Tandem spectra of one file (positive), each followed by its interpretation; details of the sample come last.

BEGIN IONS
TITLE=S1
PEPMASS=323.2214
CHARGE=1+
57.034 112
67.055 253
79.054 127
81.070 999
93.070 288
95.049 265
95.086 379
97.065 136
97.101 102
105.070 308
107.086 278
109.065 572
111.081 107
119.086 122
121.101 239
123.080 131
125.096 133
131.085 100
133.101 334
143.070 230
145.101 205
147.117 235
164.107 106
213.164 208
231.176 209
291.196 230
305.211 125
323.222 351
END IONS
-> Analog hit: FA 18:3;O2 | [M+H-H2O]+ | delta +30.0106 | +CH2O. 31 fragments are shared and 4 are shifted. Ion formula C19H31O4+. The formula is firmer than the structure. Retention time: 3.0 min.

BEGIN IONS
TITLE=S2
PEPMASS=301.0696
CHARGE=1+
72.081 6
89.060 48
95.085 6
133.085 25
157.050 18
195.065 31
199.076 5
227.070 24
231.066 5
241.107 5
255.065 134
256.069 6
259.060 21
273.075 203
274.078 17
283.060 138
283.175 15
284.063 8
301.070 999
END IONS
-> Ion formula C16H13O6+; adduct and structure open. (p = 1.00). Retention time: 3.1 min.

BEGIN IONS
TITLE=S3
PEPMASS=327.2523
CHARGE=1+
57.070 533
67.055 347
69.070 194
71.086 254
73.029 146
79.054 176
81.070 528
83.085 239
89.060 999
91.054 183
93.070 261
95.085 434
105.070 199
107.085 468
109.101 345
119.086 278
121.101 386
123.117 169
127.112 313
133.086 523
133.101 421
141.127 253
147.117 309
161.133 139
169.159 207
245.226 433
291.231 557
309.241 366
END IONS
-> Likely formula C19H34O4 ([M+H]+, ion C19H35O4+). (p = 0.76). Retention time: 3.0 min.

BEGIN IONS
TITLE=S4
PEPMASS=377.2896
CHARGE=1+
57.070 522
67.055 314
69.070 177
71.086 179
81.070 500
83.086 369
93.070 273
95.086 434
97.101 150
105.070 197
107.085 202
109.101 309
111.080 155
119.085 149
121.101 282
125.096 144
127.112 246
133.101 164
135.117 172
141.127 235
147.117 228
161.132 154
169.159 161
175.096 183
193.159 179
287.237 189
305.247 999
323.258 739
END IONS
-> Ion formula C20H41O6+; adduct and structure open. Likely class: Fatty Acyls. (p = 1.00). Retention time: 3.1 min.

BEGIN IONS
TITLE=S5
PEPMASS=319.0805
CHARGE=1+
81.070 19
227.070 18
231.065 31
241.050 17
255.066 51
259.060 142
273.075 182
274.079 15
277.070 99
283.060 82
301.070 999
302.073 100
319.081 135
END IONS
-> Likely formula C16H14O7 ([M+H]+, ion C16H15O7+). (p = 0.95). Retention time: 3.1 min.

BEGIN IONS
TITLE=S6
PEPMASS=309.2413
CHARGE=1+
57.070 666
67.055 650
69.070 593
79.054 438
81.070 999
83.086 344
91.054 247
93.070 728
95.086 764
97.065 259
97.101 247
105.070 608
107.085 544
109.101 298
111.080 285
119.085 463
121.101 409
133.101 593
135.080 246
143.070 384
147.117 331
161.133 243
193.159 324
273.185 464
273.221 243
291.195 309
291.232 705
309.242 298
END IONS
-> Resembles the [M+H]+ spectrum of FA 18:3;O (m/z 295.2268); the precursor differs by +CH2. (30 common, 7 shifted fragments) So [M+H]+ of C19H32O3. Likely change: one more CH2 (methylated form or homolog). Treat the relationship as a lead only. Co-elutes with S3, which gives this ion as a fragment: possibly formed in the source. Retention time: 3.0 min.

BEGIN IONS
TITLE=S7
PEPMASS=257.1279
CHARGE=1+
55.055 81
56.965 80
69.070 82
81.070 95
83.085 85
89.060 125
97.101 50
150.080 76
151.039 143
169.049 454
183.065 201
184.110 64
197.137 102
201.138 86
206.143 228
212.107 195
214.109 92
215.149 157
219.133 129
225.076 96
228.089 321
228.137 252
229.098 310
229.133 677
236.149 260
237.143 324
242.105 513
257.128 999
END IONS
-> Ion formula C15H17N2O2+; adduct and structure open. (p = 0.98). Retention time: 3.0 min.

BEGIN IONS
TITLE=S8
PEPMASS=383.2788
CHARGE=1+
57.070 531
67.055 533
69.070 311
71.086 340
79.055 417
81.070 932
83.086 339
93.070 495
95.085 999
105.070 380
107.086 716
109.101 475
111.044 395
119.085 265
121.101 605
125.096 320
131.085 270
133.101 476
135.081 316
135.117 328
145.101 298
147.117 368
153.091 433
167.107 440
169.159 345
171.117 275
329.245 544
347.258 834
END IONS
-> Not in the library, but it fragments like FA 20:3;O2 offset by +44.0262 = +C2H4O. 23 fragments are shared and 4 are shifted. That gives C22H38O5 ([M+H]+). Treat the relationship as a lead only. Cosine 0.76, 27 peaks. Retention time: 3.1 min.

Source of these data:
Source given for the study: environmental samples
MS platform: Q Exactive
Preparation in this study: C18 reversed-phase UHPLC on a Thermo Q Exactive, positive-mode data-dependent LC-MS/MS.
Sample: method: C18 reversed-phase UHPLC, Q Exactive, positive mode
Project: EMP 500 Metabolomics
Keywords: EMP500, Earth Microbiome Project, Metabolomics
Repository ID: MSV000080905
